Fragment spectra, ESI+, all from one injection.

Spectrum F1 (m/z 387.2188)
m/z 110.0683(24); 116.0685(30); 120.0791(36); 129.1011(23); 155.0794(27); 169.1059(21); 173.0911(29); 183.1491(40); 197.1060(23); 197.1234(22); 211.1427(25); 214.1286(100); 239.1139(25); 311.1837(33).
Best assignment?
Unknown. Elutes at 259 s.

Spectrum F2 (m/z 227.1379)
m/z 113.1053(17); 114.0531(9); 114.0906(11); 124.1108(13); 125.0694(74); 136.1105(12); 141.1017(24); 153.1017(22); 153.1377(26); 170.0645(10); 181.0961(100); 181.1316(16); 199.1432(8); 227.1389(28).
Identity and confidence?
The ion is C11H19N2O3+. Elutes at 267 s.
Fragment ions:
- 114.0906 = C6H12NO+
- 124.1108 = C8H14N+
- 125.0694 = C6H9N2O+
- 136.1105 = C9H14N+ (loss of C2H5NO3)
- 141.1017 = C7H13N2O+ (loss of C4H6O2)
- 153.1017 = C8H13N2O+ (loss of C3H6O2)
- 153.1377 = C9H17N2+ (loss of C2H2O3)
- 181.0961 = C9H13N2O2+ (loss of C2H6O)
- 181.1316 = C10H17N2O+ (loss of CH2O2)
- 199.1432 = C10H19N2O2+ (loss of CO)
- 227.1389 = precursor

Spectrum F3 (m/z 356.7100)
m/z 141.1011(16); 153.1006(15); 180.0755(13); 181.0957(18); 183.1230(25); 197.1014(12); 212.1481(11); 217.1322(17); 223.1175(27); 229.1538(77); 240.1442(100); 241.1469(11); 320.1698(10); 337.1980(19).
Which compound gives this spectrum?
No annotation. Elutes at 280 s.

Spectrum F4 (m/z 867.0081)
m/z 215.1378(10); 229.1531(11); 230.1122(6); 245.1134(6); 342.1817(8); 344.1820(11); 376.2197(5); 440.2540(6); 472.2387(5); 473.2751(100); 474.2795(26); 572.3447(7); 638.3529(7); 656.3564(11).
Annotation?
No annotation. Elutes at 333 s.

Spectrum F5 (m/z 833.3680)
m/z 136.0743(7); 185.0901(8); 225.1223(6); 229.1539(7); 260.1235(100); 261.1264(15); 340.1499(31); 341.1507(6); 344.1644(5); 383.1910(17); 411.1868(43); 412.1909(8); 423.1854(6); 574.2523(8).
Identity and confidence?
No annotation. Elutes at 338 s.

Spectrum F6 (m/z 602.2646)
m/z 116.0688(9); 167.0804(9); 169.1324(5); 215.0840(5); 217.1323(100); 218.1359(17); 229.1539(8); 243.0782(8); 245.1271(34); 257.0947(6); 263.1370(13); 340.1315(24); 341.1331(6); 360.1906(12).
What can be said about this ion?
C29H40N5O7S+; most likely C29H39N5O7S as [M+H]+. No structure assigned. Elutes at 339 s.
Fragment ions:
- 167.0804 = C8H11N2O2+
- 169.1324 = C9H17N2O+
- 217.1323 = C13H17N2O+
- 229.1539 = C11H21N2O3+
- 245.1271 = C14H17N2O2+
- 263.1370 = C14H19N2O3+
Possible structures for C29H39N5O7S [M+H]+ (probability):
- CSCCC(NC(=O)C1CCC(=O)N1)C(=O)N1CCCC1C(=O)NC(Cc1ccccc1)C(=O)N1CCCC1C(=O)O (in silico) (0.22)
- not listed (0.78)

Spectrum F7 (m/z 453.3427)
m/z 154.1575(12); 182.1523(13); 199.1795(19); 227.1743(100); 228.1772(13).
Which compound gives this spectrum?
The ion is C24H45N4O4+. Elutes at 349 s.
Fragment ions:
- 154.1575 = C10H20N+
- 182.1523 = C11H20NO+
- 199.1795 = C11H23N2O+
- 227.1743 = C12H23N2O2+

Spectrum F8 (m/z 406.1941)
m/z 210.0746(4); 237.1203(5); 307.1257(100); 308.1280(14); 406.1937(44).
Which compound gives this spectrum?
C18H29N3NaO6+; most likely C18H29N3O6 as [M+Na]+. No structure assigned. Elutes at 384 s.
Fragment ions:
- 210.0746 = C10H12NO4+
- 406.1937 = precursor

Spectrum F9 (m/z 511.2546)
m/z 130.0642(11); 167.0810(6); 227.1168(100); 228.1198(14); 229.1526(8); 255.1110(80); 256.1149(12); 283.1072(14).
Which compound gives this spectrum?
C27H35N4O6+; most likely C27H34N4O6 as [M+H]+. No structure assigned. Elutes at 389 s.
Fragment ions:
- 130.0642 = C9H8N+
- 167.0810 = C8H11N2O2+
- 227.1168 = C14H15N2O+
- 229.1526 = C11H21N2O3+
- 255.1110 = C15H15N2O2+
- 283.1072 = C16H15N2O3+

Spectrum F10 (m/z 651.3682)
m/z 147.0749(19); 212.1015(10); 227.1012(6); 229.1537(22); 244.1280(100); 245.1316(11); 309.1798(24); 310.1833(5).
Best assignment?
The ion is C31H51N6O9+. Elutes at 412 s.
Fragment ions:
- 147.0749 = C5H11N2O3+
- 212.1015 = C9H14N3O3+
- 229.1537 = C11H21N2O3+
- 244.1280 = C10H18N3O4+

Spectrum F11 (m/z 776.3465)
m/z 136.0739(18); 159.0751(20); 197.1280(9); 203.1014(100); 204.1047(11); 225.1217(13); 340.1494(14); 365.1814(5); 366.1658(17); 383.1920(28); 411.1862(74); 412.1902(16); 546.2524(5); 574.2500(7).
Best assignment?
C35H50N7O13+; most likely C35H49N7O13 as [M+H]+. No structure assigned. Elutes at 417 s.
Fragment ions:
- 136.0739 = C8H10NO+
- 159.0751 = C6H11N2O3+
- 197.1280 = C10H17N2O2+
- 225.1217 = C11H17N2O3+
Possible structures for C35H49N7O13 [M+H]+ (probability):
- CC(C)CC(NC(=O)C1CCC(=O)N1)C(=O)NC(CC(=O)O)C(=O)NC(C)C(=O)NC(Cc1ccc(O)cc1)C(=O)N1CCCC1C(=O)NC(CO)C(=O)O (in silico) (0.10)
- not listed (0.90)

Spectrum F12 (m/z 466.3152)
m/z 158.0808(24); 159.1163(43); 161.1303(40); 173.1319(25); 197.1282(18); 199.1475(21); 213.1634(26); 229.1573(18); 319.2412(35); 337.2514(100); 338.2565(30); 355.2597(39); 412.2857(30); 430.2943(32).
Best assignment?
Neutral formula C26H43NO6 ([M+H]+); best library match glycohyocholic acid, SMILES CC(CCC(=O)NCC(=O)O)C1CCC2C3C(O)C(O)C4CC(O)CCC4(C)C3CCC12C. Elutes at 424 s.
Fragment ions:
- 158.0808 = C7H12NO3+
- 159.1163 = C12H15+
- 173.1319 = C13H17+
- 199.1475 = C15H19+
- 213.1634 = C16H21+
- 229.1573 = C16H21O+
- 319.2412 = C24H31+
- 337.2514 = C24H33O+
- 355.2597 = C24H35O2+
- 430.2943 = C26H40NO4+ (loss of 2 H2O)

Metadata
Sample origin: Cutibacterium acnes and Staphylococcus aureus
Instrument: maXis
Run details: material: culture supernatant XAD16 extract; method: C18 reversed phase, ESI positive, maXis Q-TOF; medium: BHI liquid medium; strain: KPA171202 and JE2; treatment: coculture; setting: anaerobic culture
Dataset: C.acnes and S.aureus BHI coculture Pos XAD
MassIVE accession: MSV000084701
